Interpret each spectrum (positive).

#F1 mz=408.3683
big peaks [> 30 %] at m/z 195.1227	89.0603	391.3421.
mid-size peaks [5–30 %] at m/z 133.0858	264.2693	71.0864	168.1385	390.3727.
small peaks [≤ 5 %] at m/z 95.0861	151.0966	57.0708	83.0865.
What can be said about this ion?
C22H50NO5+; most likely C22H46O5 as [M+NH4]+. No structure assigned. Class: Organooxygen compounds. Estimated probability 0.95. RT 12.4 min.
Peak assignments: 71.0864 C5H11+ | 168.1385 C10H18NO+ | 195.1227 C8H19O5+ | 391.3421 C22H47O5+ (NH3 lost)
Structure candidates for C22H46O5 [M+NH4]+, most likely first: 2-[2-[2-(2-tetradecoxyethoxy)ethoxy]ethoxy]ethanol, CCCCCCCCCCCCCCOCCOCCOCCOCCO (50%) | something else (50%)

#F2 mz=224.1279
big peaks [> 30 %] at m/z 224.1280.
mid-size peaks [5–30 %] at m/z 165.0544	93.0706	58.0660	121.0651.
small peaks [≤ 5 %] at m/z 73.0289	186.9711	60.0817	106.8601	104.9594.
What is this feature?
The ion is C12H18NO3+. Estimated probability 0.99. RT 12.4 min.
Peak assignments: 58.0660 C3H8N+ (C9H10O3 lost) | 60.0817 C3H10N+ (C9H8O3 lost) | 73.0289 C3H5O2+ (C9H13NO lost) | 93.0706 C7H9+ (C5H9NO3 lost) | 121.0651 C8H9O+ (C4H9NO2 lost) | 165.0544 C9H9O3+ (C3H9N lost) | 224.1280 C12H18NO3+ precursor

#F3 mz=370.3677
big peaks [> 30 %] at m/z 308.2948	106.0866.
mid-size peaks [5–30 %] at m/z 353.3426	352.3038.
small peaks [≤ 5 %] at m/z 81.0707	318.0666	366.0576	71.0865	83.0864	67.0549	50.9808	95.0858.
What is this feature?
The ion is C23H48NO2+. Estimated probability 0.95. RT 12.4 min.
Peak assignments: 106.0866 C4H12NO2+ | 308.2948 C20H38NO+ (C3H10O lost) | 353.3426 C23H45O2+ (NH3 lost)

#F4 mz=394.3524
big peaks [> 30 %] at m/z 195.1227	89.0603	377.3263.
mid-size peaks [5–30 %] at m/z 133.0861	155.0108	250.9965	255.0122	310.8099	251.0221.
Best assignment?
C21H48NO5+; most likely C21H44O5 as [M+NH4]+. No structure assigned. Class: Organooxygen compounds. Estimated probability 0.93. RT 12.4 min.
Peak assignments: 195.1227 C8H19O5+ (C13H29N lost) | 377.3263 C21H45O5+ (NH3 lost)
Structure candidates for C21H44O5 [M+NH4]+, most likely first: 2-[2-[2-(2-tridecoxyethoxy)ethoxy]ethoxy]ethanol, CCCCCCCCCCCCCOCCOCCOCCOCCO (13%) | 2-[2-[2-(2-tridecan-7-yloxyethoxy)ethoxy]ethoxy]ethanol, CCCCCCC(CCCCCC)OCCOCCOCCOCCO (6%) | CCCCCCCCCCCC(C)OCCOCCOCCOCCO (in silico) (4%) | something else (77%)

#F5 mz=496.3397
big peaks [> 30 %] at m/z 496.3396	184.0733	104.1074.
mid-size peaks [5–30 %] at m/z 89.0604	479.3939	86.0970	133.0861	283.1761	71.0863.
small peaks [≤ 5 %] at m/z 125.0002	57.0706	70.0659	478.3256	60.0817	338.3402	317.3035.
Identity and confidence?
Fragments are those of a lysophosphatidylcholine. Mass fits LPC 16:0, C24H50NO7P, as [M+H]+. RT 12.4 min.
Peak assignments: 71.0863 C5H11+ | 86.0970 C5H12N+ | 104.1074 C5H14NO+ | 125.0002 C2H6O4P+ | 496.3396 C24H51NO7P+ precursor

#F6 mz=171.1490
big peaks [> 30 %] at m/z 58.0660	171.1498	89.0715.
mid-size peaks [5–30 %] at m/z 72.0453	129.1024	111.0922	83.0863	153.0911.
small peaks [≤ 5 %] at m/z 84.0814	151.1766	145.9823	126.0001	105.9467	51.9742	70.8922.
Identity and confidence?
The ion is C9H19N2O+. Estimated probability 1.00. RT 12.4 min.
Peak assignments: 58.0660 C3H8N+ (C6H11NO lost) | 72.0453 C3H6NO+ (C6H13N lost) | 83.0863 C6H11+ (C3H8N2O lost) | 84.0814 C5H10N+ (C4H9NO lost) | 89.0715 C3H9N2O+ (C6H10 lost) | 111.0922 C6H11N2+ (C3H8O lost) | 129.1024 C6H13N2O+ (C3H6 lost) | 171.1498 C9H19N2O+ precursor

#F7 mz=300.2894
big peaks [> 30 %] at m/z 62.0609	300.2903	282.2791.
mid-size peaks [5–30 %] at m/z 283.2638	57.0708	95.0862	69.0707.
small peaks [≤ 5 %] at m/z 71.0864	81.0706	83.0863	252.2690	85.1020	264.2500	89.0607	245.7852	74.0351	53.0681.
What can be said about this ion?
Lipid: NAE 16:0 (C18H37NO2, [M+H]+). RT 12.5 min.
Peak assignments: 57.0708 C4H9+ | 62.0609 C2H8NO+ | 69.0707 C5H9+ | 71.0864 C5H11+ | 81.0706 C6H9+ | 95.0862 C7H11+ | 282.2791 C18H36NO+ (H2O lost) | 283.2638 C18H35O2+ (NH3 lost) | 300.2903 C18H38NO2+ precursor

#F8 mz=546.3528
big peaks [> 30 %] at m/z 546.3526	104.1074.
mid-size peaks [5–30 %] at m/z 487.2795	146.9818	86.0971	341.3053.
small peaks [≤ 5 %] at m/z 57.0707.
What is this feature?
Lipid LPC 18:0 (C26H54NO7P, [M+Na]+), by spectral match. Compound class: lysophosphatidylcholine. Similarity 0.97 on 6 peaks. RT 12.5 min.
Peak assignments: 86.0971 C5H12N+ | 104.1074 C5H14NO+ | 146.9818 C2H5NaO4P+ | 341.3053 C21H41O3+ | 487.2795 C23H45NaO7P+ (C3H9N lost) | 546.3526 C26H54NNaO7P+ precursor

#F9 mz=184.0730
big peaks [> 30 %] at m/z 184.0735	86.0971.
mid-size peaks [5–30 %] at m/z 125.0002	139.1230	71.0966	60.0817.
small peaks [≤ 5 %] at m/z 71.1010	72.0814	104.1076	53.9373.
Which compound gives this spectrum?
The ion is C5H15NO4P+. Possibly formed in the source. Estimated probability 1.00. RT 12.5 min.
Peak assignments: 60.0817 C3H10N+ (C2H5O4P lost) | 86.0971 C5H12N+ (H3PO4 lost) | 125.0002 C2H6O4P+ (C3H9N lost)

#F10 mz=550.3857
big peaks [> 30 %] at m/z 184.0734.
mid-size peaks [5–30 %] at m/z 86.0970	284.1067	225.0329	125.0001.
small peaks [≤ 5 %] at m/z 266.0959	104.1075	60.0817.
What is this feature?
[M+H]+ of LPC 20:1, C28H56NO7P (rule-based lipid annotation). RT 12.5 min.
Peak assignments: 86.0970 C5H12N+ | 125.0001 C2H6O4P+ | 225.0329 C10H10O4P+ | 284.1067 C13H19NO4P+

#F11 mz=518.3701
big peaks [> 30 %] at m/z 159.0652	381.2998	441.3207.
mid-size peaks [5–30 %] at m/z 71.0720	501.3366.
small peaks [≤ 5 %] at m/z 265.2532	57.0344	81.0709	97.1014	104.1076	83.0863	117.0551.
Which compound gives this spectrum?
C27H52NO8+; most likely C27H48O8 as [M+NH4]+. No structure assigned. Estimated probability 0.97. RT 12.5 min.
Peak assignments: 57.0344 C3H5O+ | 81.0709 C6H9+ | 159.0652 C7H11O4+ | 265.2532 C18H33O+
Structure candidates for C27H48O8 [M+NH4]+, most likely first: 2,3-diacetyloxypropyl 12-acetyloxyoctadecanoate, CCCCCCC(CCCCCCCCCCC(=O)OCC(COC(C)=O)OC(C)=O)OC(C)=O (45%) | 1,3-diacetyloxypropan-2-yl 12-acetyloxyoctadecanoate, CCCCCCC(CCCCCCCCCCC(=O)OC(COC(C)=O)COC(C)=O)OC(C)=O (7%) | CCCCCCCC(CCCCCCCCCC(=O)OCC(COC(C)=O)OC(C)=O)OC(C)=O (6%) | 2,3-diacetyloxypropyl 9-acetyloxyoctadecanoate, CCCCCCCCCC(CCCCCCCC(=O)OCC(COC(C)=O)OC(C)=O)OC(C)=O (4%) | 1,3-diacetyloxypropan-2-yl 10-acetyloxyoctadecanoate, CCCCCCCCC(CCCCCCCCC(=O)OC(COC(C)=O)COC(C)=O)OC(C)=O (3%) | something else (35%)

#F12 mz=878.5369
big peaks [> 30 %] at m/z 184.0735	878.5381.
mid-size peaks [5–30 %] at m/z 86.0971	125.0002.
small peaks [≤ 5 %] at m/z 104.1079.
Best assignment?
Unassigned. RT 12.5 min.

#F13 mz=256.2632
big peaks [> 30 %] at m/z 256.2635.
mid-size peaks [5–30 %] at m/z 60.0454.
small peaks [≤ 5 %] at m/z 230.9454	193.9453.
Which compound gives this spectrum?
The ion is C16H34NO+. Estimated probability 0.94. RT 12.6 min.
Peak assignments: 60.0454 C2H6NO+ (C14H28 lost) | 256.2635 C16H34NO+ precursor

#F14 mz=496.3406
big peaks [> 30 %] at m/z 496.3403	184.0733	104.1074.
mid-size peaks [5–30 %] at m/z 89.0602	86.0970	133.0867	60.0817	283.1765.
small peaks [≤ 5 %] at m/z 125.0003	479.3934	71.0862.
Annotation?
Fragments are those of a lysophosphatidylcholine. Mass fits LPC 16:0, C24H50NO7P, as [M+H]+. RT 12.6 min.
Peak assignments: 60.0817 C3H10N+ | 86.0970 C5H12N+ | 104.1074 C5H14NO+ | 496.3403 C24H51NO7P+ precursor

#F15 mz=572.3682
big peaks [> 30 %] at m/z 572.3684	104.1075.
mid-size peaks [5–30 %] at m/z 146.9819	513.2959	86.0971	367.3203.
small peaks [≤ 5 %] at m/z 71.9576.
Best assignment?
C28H56NNaO7P+; most likely C28H56NO7P as [M+Na]+. No structure assigned. Class: Glycerophospholipids. Estimated probability 0.99. RT 12.6 min.
Peak assignments: 86.0971 C5H12N+ | 104.1075 C5H14NO+ | 146.9819 C2H5NaO4P+ | 367.3203 C21H44NaO3+ | 513.2959 C25H47NaO7P+ (C3H9N lost) | 572.3684 C28H56NNaO7P+ precursor

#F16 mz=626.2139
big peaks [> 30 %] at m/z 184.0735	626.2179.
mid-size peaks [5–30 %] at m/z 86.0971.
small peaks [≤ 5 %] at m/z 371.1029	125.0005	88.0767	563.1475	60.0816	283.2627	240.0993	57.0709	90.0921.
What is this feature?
Not annotated. RT 12.6 min.

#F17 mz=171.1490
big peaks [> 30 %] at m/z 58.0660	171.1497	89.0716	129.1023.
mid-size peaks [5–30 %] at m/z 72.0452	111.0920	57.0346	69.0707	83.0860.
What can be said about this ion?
The ion is C9H19N2O+. Estimated probability 1.00. RT 12.6 min.
Peak assignments: 57.0346 C3H5O+ (C6H14N2 lost) | 58.0660 C3H8N+ (C6H11NO lost) | 69.0707 C5H9+ (C4H10N2O lost) | 72.0452 C3H6NO+ (C6H13N lost) | 83.0860 C6H11+ (C3H8N2O lost) | 89.0716 C3H9N2O+ (C6H10 lost) | 111.0920 C6H11N2+ (C3H8O lost) | 129.1023 C6H13N2O+ (C3H6 lost) | 171.1497 C9H19N2O+ precursor

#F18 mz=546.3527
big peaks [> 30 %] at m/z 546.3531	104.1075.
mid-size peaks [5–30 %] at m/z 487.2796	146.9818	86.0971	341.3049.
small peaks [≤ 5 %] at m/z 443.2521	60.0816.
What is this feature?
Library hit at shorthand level: LPC 18:0 | C26H54NO7P | [M+Na]+. Class: lysophosphatidylcholine. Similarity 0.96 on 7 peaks. RT 12.6 min.
Peak assignments: 86.0971 C5H12N+ | 104.1075 C5H14NO+ | 146.9818 C2H5NaO4P+ | 487.2796 C23H45NaO7P+ (C3H9N lost) | 546.3531 C26H54NNaO7P+ precursor

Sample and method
Sample origin: Mus musculus
Mass spectrometer: Q Exactive
Preparation in this study: Mouse whole brain chloroform lipid extract diluted 3x; reverse phase LC, Q Exactive, positive electrospray, MS/MS with inclusion list at several collision energies.
Genotype: wild type
Extract: chloroform lipid extract, 3x diluted
Method: reverse phase LC, Q Exactive, positive mode
Material: whole brain
Study: MetaboLights MTBLS378 - GNPS FDR-controlled metabolite annotation for high-resolution imaging mass spectrometry imaging MS (LC-MS assay)
